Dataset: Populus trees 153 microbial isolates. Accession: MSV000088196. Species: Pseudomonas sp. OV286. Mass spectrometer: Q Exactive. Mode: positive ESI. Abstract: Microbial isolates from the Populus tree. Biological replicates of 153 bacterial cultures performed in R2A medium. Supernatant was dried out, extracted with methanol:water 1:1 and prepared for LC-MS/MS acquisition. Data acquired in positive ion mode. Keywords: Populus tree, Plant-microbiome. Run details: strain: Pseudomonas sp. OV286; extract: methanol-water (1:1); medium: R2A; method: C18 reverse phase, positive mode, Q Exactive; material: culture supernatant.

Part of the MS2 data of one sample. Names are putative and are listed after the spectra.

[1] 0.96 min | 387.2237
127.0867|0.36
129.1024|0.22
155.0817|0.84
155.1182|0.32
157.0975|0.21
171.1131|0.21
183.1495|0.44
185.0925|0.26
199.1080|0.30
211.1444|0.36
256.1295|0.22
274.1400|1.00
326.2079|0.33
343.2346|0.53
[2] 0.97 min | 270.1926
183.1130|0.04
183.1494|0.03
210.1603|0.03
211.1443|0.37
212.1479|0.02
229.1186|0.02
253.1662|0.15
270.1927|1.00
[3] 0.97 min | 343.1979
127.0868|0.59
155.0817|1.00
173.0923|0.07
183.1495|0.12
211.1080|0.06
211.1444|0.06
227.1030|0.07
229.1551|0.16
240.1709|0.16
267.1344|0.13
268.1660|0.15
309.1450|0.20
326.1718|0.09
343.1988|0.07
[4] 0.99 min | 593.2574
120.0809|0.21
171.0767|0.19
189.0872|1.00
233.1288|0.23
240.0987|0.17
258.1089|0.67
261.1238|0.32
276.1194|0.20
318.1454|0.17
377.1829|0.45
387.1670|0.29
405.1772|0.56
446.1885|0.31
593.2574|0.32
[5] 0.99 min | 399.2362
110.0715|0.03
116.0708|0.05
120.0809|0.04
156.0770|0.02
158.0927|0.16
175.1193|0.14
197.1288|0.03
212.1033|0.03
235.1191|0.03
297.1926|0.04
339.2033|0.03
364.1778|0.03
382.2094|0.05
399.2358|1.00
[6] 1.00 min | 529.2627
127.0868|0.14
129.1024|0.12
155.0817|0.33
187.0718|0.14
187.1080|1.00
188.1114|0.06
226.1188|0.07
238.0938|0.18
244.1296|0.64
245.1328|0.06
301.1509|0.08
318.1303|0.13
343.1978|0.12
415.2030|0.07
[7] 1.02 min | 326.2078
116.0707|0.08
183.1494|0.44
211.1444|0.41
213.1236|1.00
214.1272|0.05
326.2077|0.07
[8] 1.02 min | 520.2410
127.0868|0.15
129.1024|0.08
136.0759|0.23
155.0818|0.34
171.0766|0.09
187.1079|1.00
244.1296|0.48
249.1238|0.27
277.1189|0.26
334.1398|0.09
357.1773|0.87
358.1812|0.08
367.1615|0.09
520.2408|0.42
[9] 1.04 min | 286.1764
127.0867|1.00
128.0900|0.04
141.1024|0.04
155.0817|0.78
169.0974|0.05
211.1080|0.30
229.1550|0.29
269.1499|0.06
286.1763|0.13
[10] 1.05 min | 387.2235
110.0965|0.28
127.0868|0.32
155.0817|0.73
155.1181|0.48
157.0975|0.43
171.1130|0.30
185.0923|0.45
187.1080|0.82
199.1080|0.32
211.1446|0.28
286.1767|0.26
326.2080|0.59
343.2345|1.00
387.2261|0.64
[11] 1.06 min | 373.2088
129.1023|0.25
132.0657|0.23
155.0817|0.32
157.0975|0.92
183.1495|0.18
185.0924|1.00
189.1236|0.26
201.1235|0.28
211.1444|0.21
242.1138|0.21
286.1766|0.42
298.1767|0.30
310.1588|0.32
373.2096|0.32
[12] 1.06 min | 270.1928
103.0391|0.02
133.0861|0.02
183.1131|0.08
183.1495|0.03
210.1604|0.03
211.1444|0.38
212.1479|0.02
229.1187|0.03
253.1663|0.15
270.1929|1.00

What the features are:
1 (387.2237): C17H31N4O6+; most likely C17H30N4O6 as [M+H]+. No structure assigned. Class: Polypeptides. Confidence 0.99.
Fragment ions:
127.0867 = C6H11N2O+
155.0817 = C7H11N2O2+
155.1182 = C8H15N2O+
157.0975 = C7H13N2O2+
171.1131 = C8H15N2O2+
183.1495 = C10H19N2O+
185.0925 = C8H13N2O3+
199.1080 = C9H15N2O3+
211.1444 = C11H19N2O2+
256.1295 = C11H18N3O4+
274.1400 = C11H20N3O5+
326.2079 = C16H28N3O4+ loss of CH3NO2
343.2346 = C16H31N4O4+ loss of CO2
2 (270.1926): C12H24N5O2+; most likely C12H23N5O2 as [M+H]+. No structure assigned. Class: Carboxylic acids and derivatives.
Chance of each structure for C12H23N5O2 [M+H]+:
cyclo(L-Leu-Arg), CC(C)CC1NC(=O)C(CCCNC(=N)N)NC1=O (43%)
CCC(C)C1NC(=O)C(CCCNC(=N)N)NC1=O (in silico) (4%)
none of these (53%)
Fragment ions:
183.1130 = C9H15N2O2+ loss of C3H9N3
183.1494 = C10H19N2O+ loss of C2H5N3O
210.1603 = C11H20N3O+ loss of CH4N2O
211.1443 = C11H19N2O2+ loss of CH5N3
253.1662 = C12H21N4O2+ loss of NH3
270.1927 = C12H24N5O2+ precursor
3 (343.1979): C15H27N4O5+; most likely C15H26N4O5 as [M+H]+. No structure assigned. Class: Polypeptides. Confidence 0.98.
Fragment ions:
127.0868 = C6H11N2O+
155.0817 = C7H11N2O2+
173.0923 = C7H13N2O3+
183.1495 = C10H19N2O+
211.1080 = C10H15N2O3+
211.1444 = C11H19N2O2+
227.1030 = C10H15N2O4+
229.1551 = C11H21N2O3+
240.1709 = C12H22N3O2+
267.1344 = C13H19N2O4+ loss of C2H8N2O
268.1660 = C13H22N3O3+ loss of C2H5NO2
326.1718 = C15H24N3O5+ loss of NH3
343.1988 = C15H27N4O5+ precursor
4 (593.2574): C26H37N6O10+; most likely C26H36N6O10 as [M+H]+. No structure assigned. Class: Polypeptides. Confidence 0.99.
Fragment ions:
171.0767 = C7H11N2O3+
189.0872 = C7H13N2O4+
233.1288 = C13H17N2O2+
240.0987 = C10H14N3O4+
258.1089 = C10H16N3O5+
261.1238 = C14H17N2O3+
276.1194 = C10H18N3O6+
318.1454 = C16H20N3O4+
377.1829 = C18H25N4O5+
387.1670 = C19H23N4O5+
446.1885 = C17H28N5O9+
593.2574 = C26H37N6O10+ precursor
5 (399.2362): C17H31N6O5+; most likely C17H30N6O5 as [M+H]+. No structure assigned. Confidence 0.93.
Fragment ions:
110.0715 = C5H8N3+
116.0708 = C5H10NO2+
156.0770 = C6H10N3O2+
158.0927 = C6H12N3O2+
175.1193 = C6H15N4O2+
197.1288 = C10H17N2O2+
212.1033 = C9H14N3O3+
235.1191 = C11H15N4O2+
297.1926 = C14H25N4O3+
339.2033 = C16H27N4O4+ loss of CH4N2O
382.2094 = C17H28N5O5+ loss of NH3
399.2358 = C17H31N6O5+ precursor
6 (529.2627): C22H37N6O9+; most likely C22H36N6O9 as [M+H]+. No structure assigned. Class: Polypeptides. Confidence 0.91.
Chance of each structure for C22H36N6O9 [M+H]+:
CC(NC(=O)C1CCCN1C(=O)CNC(=O)C(NC(=O)C(CCC(=O)O)NC(=O)CN)C(C)C)C(=O)O (in silico) (14%)
none of these (86%)
Fragment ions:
127.0868 = C6H11N2O+
155.0817 = C7H11N2O2+
187.0718 = C7H11N2O4+
187.1080 = C8H15N2O3+
226.1188 = C10H16N3O3+
238.0938 = C9H12N5O3+
244.1296 = C10H18N3O4+
301.1509 = C12H21N4O5+
318.1303 = C12H20N3O7+
7 (326.2078): C16H28N3O4+; most likely C16H27N3O4 as [M+H]+. No structure assigned. Class: Polypeptides. Confidence 1.00.
Chance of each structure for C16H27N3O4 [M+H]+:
Ile-Pro-Pro, CCC(C)C(N)C(=O)N1CCCC1C(=O)N1CCCC1C(=O)O (47%)
Leu-Pro-Pro, CC(C)CC(N)C(=O)N1CCCC1C(=O)N1CCCC1C(=O)O (32%)
none of these (21%)
Fragment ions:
116.0707 = C5H10NO2+
183.1494 = C10H19N2O+
211.1444 = C11H19N2O2+
213.1236 = C10H17N2O3+
326.2077 = C16H28N3O4+ precursor
8 (520.2410): C24H34N5O8+; most likely C24H33N5O8 as [M+H]+. No structure assigned.
Fragment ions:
127.0868 = C6H11N2O+
136.0759 = C8H10NO+
155.0818 = C7H11N2O2+
171.0766 = C7H11N2O3+
187.1079 = C8H15N2O3+
244.1296 = C10H18N3O4+
249.1238 = C13H17N2O3+
277.1189 = C14H17N2O4+
334.1398 = C16H20N3O5+
357.1773 = C15H25N4O6+
367.1615 = C16H23N4O6+
520.2408 = C24H34N5O8+ precursor
9 (286.1764): Composition C13H24N3O4+; not identified further. Class: Polypeptides.
Fragment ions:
127.0867 = C6H11N2O+
141.1024 = C7H13N2O+
155.0817 = C7H11N2O2+
169.0974 = C8H13N2O2+
211.1080 = C10H15N2O3+ loss of C3H9NO
229.1550 = C11H21N2O3+ loss of C2H3NO
269.1499 = C13H21N2O4+ loss of NH3
286.1763 = C13H24N3O4+ precursor
10 (387.2235): C17H31N4O6+; most likely C17H30N4O6 as [M+H]+. No structure assigned.
Fragment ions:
110.0965 = C7H12N+
127.0868 = C6H11N2O+
155.0817 = C7H11N2O2+
155.1181 = C8H15N2O+
157.0975 = C7H13N2O2+
171.1130 = C8H15N2O2+
185.0923 = C8H13N2O3+
187.1080 = C8H15N2O3+
199.1080 = C9H15N2O3+
211.1446 = C11H19N2O2+
286.1767 = C13H24N3O4+
326.2080 = C16H28N3O4+ loss of CH3NO2
343.2345 = C16H31N4O4+ loss of CO2
387.2261 = C17H31N4O6+ precursor
11 (373.2088): C16H29N4O6+; most likely C16H28N4O6 as [M+H]+. No structure assigned. Class: Polypeptides.
Fragment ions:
132.0657 = C5H10NO3+
155.0817 = C7H11N2O2+
157.0975 = C7H13N2O2+
183.1495 = C10H19N2O+
185.0924 = C8H13N2O3+
189.1236 = C8H17N2O3+
201.1235 = C9H17N2O3+
211.1444 = C11H19N2O2+
242.1138 = C10H16N3O4+
286.1766 = C13H24N3O4+ loss of C3H5NO2
298.1767 = C14H24N3O4+ loss of C2H5NO2
373.2096 = C16H29N4O6+ precursor
12 (270.1928): C12H24N5O2+; most likely C12H23N5O2 as [M+H]+. No structure assigned. Class: Carboxylic acids and derivatives. Confidence 0.95.
Chance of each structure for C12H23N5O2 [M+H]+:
cyclo(L-Leu-Arg), CC(C)CC1NC(=O)C(CCCNC(=N)N)NC1=O (42%)
CCC(C)C1NC(=O)C(CCCNC(=N)N)NC1=O (in silico) (4%)
none of these (54%)
Fragment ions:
183.1131 = C9H15N2O2+ loss of C3H9N3
183.1495 = C10H19N2O+ loss of C2H5N3O
210.1604 = C11H20N3O+ loss of CH4N2O
211.1444 = C11H19N2O2+ loss of CH5N3
253.1663 = C12H21N4O2+ loss of NH3
270.1929 = C12H24N5O2+ precursor
